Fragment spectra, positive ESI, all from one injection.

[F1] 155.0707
- 55.0546(25) "C4H7+"
- 67.0545(81) "C5H7+ (loss of C3H4O3)"
- 69.0702(11) "C5H9+ (loss of C3H2O3)"
- 81.0701(22) "C6H9+ (loss of C2H2O3)"
- 83.0494(28) "C5H7O+ (loss of C3H4O2)"
- 83.0857(8) "C6H11+ (loss of C2O3)"
- 95.0858(19)
- 98.9845(12)
- 99.0443(16) "C5H7O2+ (loss of C3H4O)"
- 109.0653(7) "C7H9O+ (loss of CH2O2)"
- 109.1014(40)
- 111.0443(18) "C6H7O2+ (loss of C2H4O)"
- 113.0597(21) "C6H9O2+ (loss of C2H2O)"
- 114.0916(33)
- 127.0755(17) "C7H11O2+ (loss of CO)"
- 137.0598(8) "C8H9O2+ (loss of H2O)"
- 137.0963(9)
- 155.0706(100) "C8H11O3+ precursor"
Interpretation: Composition C8H11O3+; not identified further. Confidence 0.99. RT = 1217 s Collision energy 40.

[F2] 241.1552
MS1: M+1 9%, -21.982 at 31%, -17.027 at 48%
- 125.1077(68) "C7H13N2+"
- 126.0917(14) "C7H12NO+"
- 170.0229(6)
- 171.1133(100) "C8H15N2O2+ (loss of C4H6O)"
- 241.1562(72) "C12H21N2O3+ precursor"
Interpretation: Composition C12H21N2O3+; not identified further. Likely class: Carboxylic acids and derivatives. Confidence 0.91. RT = 1218 s Collision energy 40.

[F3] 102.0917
- 58.0654(21) "C3H8N+ (loss of C2H4O)"
- 74.0602(23) "C3H8NO+ (loss of C2H4)"
- 74.0967(41) "C4H12N+ (loss of CO)"
- 102.0916(100) "C5H12NO+ precursor"
Interpretation: Composition C5H12NO+; not identified further. May be an in-source fragment. Confidence 0.94. RT = 1218 s Collision energy 40.

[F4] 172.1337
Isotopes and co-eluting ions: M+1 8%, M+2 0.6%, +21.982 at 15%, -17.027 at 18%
- 55.0545(7) "C4H7+"
- 57.0704(5) "C4H9+"
- 59.0496(4) "C3H7O+"
- 67.0545(60) "C5H7+"
- 81.0702(13) "C6H9+ (loss of C3H9NO2)"
- 83.0858(7) "C6H11+ (loss of C3H7NO2)"
- 95.0860(7) "C7H11+ (loss of C2H7NO2)"
- 109.1015(100) "C8H13+ (loss of CH5NO2)"
- 111.0444(5)
- 119.0860(6) "C9H11+ (loss of 2 H2O + NH3)"
- 126.0917(5)
- 126.1114(12)
- 137.0967(5) "C9H13O+ (loss of H2O + NH3)"
- 155.0710(4)
- 155.1068(20) "C9H15O2+ (loss of NH3)"
Interpretation: Composition C9H18NO2+; not identified further. Confidence 1.00. RT = 1218 s Collision energy 40.

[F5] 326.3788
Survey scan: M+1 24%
- 57.0703(3) "C4H9+"
- 58.0654(1) "C3H8N+"
- 71.0857(1) "C5H11+"
- 85.1012(1) "C6H13+"
- 89.0601(1)
- 98.9844(7)
- 174.9925(1)
- 184.2074(1) "C12H26N+"
- 186.2221(12) "C12H28N+"
- 326.3787(100) "C22H48N+ precursor"
Interpretation: Didecyl-dimethylammonium, CCCCCCCCCC[N+](C)(C)CCCCCCCCCC or a close isomer (C22H48N, [M]+). Confidence 0.96. RT = 1218 s Collision energy 40.
Structure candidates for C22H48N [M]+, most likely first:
Didecyl-dimethylammonium, CCCCCCCCCC[N+](C)(C)CCCCCCCCCC, p=0.96
something else, p=0.04

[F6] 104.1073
- 60.0811(20) "C3H10N+ (loss of C2H4O)"
- 61.9870(3)
- 86.0603(7)
- 95.0485(5)
- 104.1073(100) "C5H14NO+ precursor"
Interpretation: Composition C5H14NO+; not identified further. Confidence 1.00. RT = 1219 s Collision energy 40.

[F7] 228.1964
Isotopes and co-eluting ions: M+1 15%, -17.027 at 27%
- 55.0546(26) "C4H7+"
- 67.0545(23) "C5H7+"
- 69.0338(19) "C4H5O+"
- 69.0702(38) "C5H9+"
- 81.0702(50) "C6H9+"
- 83.0857(40) "C6H11+"
- 93.0706(11) "C7H9+"
- 95.0859(100) "C7H11+"
- 97.1014(26) "C7H13+"
- 98.0604(12) "C5H8NO+"
- 109.1015(48) "C8H13+"
- 119.0859(12) "C9H11+"
- 151.1487(11) "C11H19+ (loss of C2H7NO2)"
- 175.1481(49) "C13H19+ (loss of 2 H2O + NH3)"
- 193.1590(30) "C13H21O+ (loss of H2O + NH3)"
- 210.1130(35)
- 228.1971(29) "C13H26NO2+ precursor"
Interpretation: Composition C13H26NO2+; not identified further. Confidence 1.00. RT = 1219 s Collision energy 40.

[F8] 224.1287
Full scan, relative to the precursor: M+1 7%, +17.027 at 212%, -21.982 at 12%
- 58.0655(7) "C3H8N+"
- 60.0741(5)
- 79.0544(16) "C6H7+"
- 91.0544(16) "C7H7+"
- 93.0703(49) "C7H9+"
- 121.0652(15) "C8H9O+"
- 149.0232(19)
- 149.9541(5)
- 150.0270(36)
- 165.0549(36) "C9H9O3+ (loss of C3H9N)"
- 174.9587(6)
- 178.0580(11)
- 224.1284(100) "C12H18NO3+ precursor"
Interpretation: Composition C12H18NO3+; not identified further. Confidence 1.00. RT = 1219 s Collision energy 40.
Structure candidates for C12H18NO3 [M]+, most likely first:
tyrosine betaine, C[N+](C)(C)C(Cc1ccc(O)cc1)C(=O)O, p=0.10
C[N+](C)(C)CC(OC(=O)O)c1ccccc1 (in silico), p=0.05
something else, p=0.85

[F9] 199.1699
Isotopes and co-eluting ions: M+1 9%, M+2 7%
- 55.0546(11) "C4H7+"
- 57.0702(7) "C4H9+"
- 69.0701(100) "C5H9+"
- 71.0492(6) "C4H7O+"
- 74.0966(10)
- 81.0705(6) "C6H9+"
- 83.0857(7) "C6H11+"
- 111.0446(13)
- 111.1171(69) "C8H15+ (loss of C4H8O2)"
- 116.9621(13)
- 119.9964(7)
- 128.9960(16)
- 145.0282(10)
- 149.9958(6)
- 158.1545(8)
- 163.0181(10)
- 190.0285(13)
- 190.0492(25)
Interpretation: Composition C12H23O2+; not identified further. Confidence 1.00. RT = 1219 s Collision energy 40.

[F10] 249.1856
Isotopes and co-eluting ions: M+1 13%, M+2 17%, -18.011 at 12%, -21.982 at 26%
- 117.0705(5) "C9H9+"
- 118.0783(16) "C9H10+•"
- 133.0657(12) "C9H9O+"
- 133.1015(5) "C10H13+"
- 145.1015(7) "C11H13+"
- 150.0685(16) "C9H10O2+•"
- 160.1258(5)
- 161.0967(100) "C11H13O+ (loss of C5H12O)"
- 176.1201(12) "C12H16O+•"
- 249.1846(23) "C16H25O2+ precursor"
Interpretation: Composition C16H25O2+; not identified further. Confidence 0.98. RT = 1219 s Collision energy 40.

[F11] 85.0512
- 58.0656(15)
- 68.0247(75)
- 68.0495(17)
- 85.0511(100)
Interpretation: C2H5N4+; most likely C2H4N4 as [M+H]+. No structure assigned. Confidence 0.97. RT = 1220 s Collision energy 40.
Structure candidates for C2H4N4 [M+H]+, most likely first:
Cyanoguanidine, N#CNC(=N)N, p=0.16
Amitrole, Nc1ncn[nH]1, p=0.04
something else, p=0.80

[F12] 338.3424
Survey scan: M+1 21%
- 55.0547(18) "C4H7+"
- 57.0703(22) "C4H9+"
- 69.0702(31) "C5H9+"
- 71.0856(15) "C5H11+"
- 81.0701(14) "C6H9+"
- 83.0858(25) "C6H11+"
- 95.0856(12) "C7H11+"
- 97.1015(24) "C7H13+"
- 100.0757(10) "C5H10NO+"
- 107.0856(9) "C8H11+"
- 109.1014(11) "C8H13+"
- 111.1170(9) "C8H15+"
- 114.0918(10) "C6H12NO+"
- 121.1014(9) "C9H13+"
- 135.1170(10) "C10H15+"
- 303.3069(16)
- 321.3157(25) "C22H41O+ (loss of NH3)"
- 338.3421(100) "C22H44NO+ precursor"
Interpretation: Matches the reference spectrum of FA 22:1 amide: C22H43NO, ion [M+H]+. The chain is known only by its carbons and double bonds. RT = 1220 s Collision energy 40.

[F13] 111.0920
- 55.0547(2) "C4H7+ (loss of C2H4N2)"
- 69.0702(4) "C5H9+ (loss of CH2N2)"
- 70.0655(17) "C4H8N+ (loss of C2H3N)"
- 81.0465(2)
- 83.0606(6) "C4H7N2+ (loss of C2H4)"
- 84.0441(2)
- 111.0919(100) "C6H11N2+ precursor"
Interpretation: Composition C6H11N2+; not identified further. Confidence 1.00. RT = 1220 s Collision energy 40.

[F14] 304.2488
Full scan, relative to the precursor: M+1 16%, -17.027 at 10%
- 58.0655(12)
- 69.0701(63) "C5H9+"
- 91.0546(47) "C7H7+"
- 106.0203(7)
- 111.1172(100) "C8H15+"
- 113.0601(8) "C6H9O2+"
- 149.8425(6)
- 199.1700(28) "C12H23O2+"
- 212.2391(14)
- 228.8001(7)
Interpretation: Composition C16H34NO4+; not identified further. Likely class: Carboxylic acids and derivatives. Confidence 0.99. RT = 1220 s Collision energy 40.

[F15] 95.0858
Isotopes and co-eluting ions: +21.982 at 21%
- 55.0547(15) "C4H7+ (loss of C3H4)"
- 67.0545(54) "C5H7+ (loss of C2H4)"
- 93.0701(11)
- 95.0858(100) "C7H11+ precursor"
Interpretation: Composition C7H11+; not identified further. Confidence 0.99. RT = 1221 s Collision energy 40.

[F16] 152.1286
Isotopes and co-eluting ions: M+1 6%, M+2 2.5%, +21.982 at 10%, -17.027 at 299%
- 55.0548(5) "C4H7+ (loss of C2H11NO3)"
- 59.0495(22) "C3H7O+ (loss of C3H11NO2)"
- 73.0649(100) "C4H9O+ (loss of C2H9NO2)"
- 89.0600(48) "C4H9O2+ (loss of C2H9NO)"
- 90.0633(21)
- 107.0495(8)
- 111.0805(4)
- 116.1170(4)
- 117.0913(6) "C6H13O2+ (loss of H2O + NH3)"
- 135.1019(36) "C6H15O3+ (loss of NH3)"
Interpretation: C6H18NO3+; most likely C6H14O3 as [M+NH4]+. No structure assigned. Confidence 0.96. RT = 1221 s Collision energy 40.
Structure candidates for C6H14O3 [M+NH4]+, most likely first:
2-(2-Ethoxyethoxy)ethanol, CCOCCOCCO, p=0.59
something else, p=0.41

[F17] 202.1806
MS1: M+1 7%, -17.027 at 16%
- 62.0603(17) "C2H8NO+"
- 81.0699(2) "C6H9+"
- 84.0809(3) "C5H10N+ tetrahydropyridinium (piperidine type)"
- 85.0650(5) "C5H9O+"
- 102.0917(56) "C5H12NO+"
- 123.1174(2) "C9H15+ (loss of C2H9NO2)"
- 167.1072(3)
- 202.1808(100) "C11H24NO2+ precursor"
Interpretation: 4-Hydroxy-1-(2-hydroxyethyl)-2,2,6,6-tetramethylpiperidine, C11H23NO2, [M+H]+, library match (level 2). SMILES CC1(C)CC(O)CC(C)(C)N1CCO Stereochemistry is not determined. RT = 1221 s Collision energy 40.

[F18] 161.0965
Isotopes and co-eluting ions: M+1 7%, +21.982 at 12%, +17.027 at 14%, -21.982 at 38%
- 91.0545(6) "C7H7+ (loss of C4H6O)"
- 105.0698(19) "C8H9+ (loss of C3H4O)"
- 115.0550(4) "C9H7+ (loss of C2H6O)"
- 118.0415(4)
- 119.0856(6) "C9H11+ (loss of C2H2O)"
- 133.0652(49) "C9H9O+ (loss of C2H4)"
- 133.0752(6)
- 133.1017(10) "C10H13+ (loss of CO)"
- 146.0736(10) "C10H10O+•"
- 161.0963(100) "C11H13O+ precursor"
Interpretation: Composition C11H13O+; not identified further. Confidence 1.00. RT = 1221 s Collision energy 40.

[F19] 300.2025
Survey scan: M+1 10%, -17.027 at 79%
- 89.0598(100) "C4H9O2+"
- 133.0860(42) "C6H13O3+"
- 143.0709(10) "C7H11O3+"
- 151.0309(10)
- 152.1073(32) "C9H14NO+"
- 177.1125(18)
- 180.1017(10)
- 283.1760(84) "C12H27O7+ (loss of NH3)"
Interpretation: Composition C12H30NO7+; not identified further. Confidence 0.99. RT = 1221 s Collision energy 40.

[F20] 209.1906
- 57.0705(11) "C4H9+"
- 81.9783(10)
- 94.0825(8)
- 95.0856(38) "C7H11+"
- 107.0856(16) "C8H11+"
- 109.1015(19) "C8H13+"
- 114.8897(9)
- 117.9597(20)
- 125.0968(27) "C8H13O+ (loss of C6H12)"
- 135.1172(19) "C10H15+ (loss of C4H10O)"
- 149.1337(12) "C11H17+ (loss of C3H8O)"
- 151.1125(11) "C10H15O+ (loss of C4H10)"
- 153.1280(24) "C10H17O+ (loss of C4H8)"
- 159.1073(10)
- 191.1808(9) "C14H23+ (loss of H2O)"
- 209.1900(100) "C14H25O+ precursor"
Interpretation: Composition C14H25O+; not identified further. Confidence 1.00. RT = 1222 s Collision energy 40.

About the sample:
Instrument: Thermo Q Exactive HF-X Orbitrap
Sample: run type: pooled QC; method: positive ion data-dependent MS/MS; chromatography: HILIC; SeQuant ZIC- pHILIC (150 x 2.1mm,5um); material: Blood (serum)
Title: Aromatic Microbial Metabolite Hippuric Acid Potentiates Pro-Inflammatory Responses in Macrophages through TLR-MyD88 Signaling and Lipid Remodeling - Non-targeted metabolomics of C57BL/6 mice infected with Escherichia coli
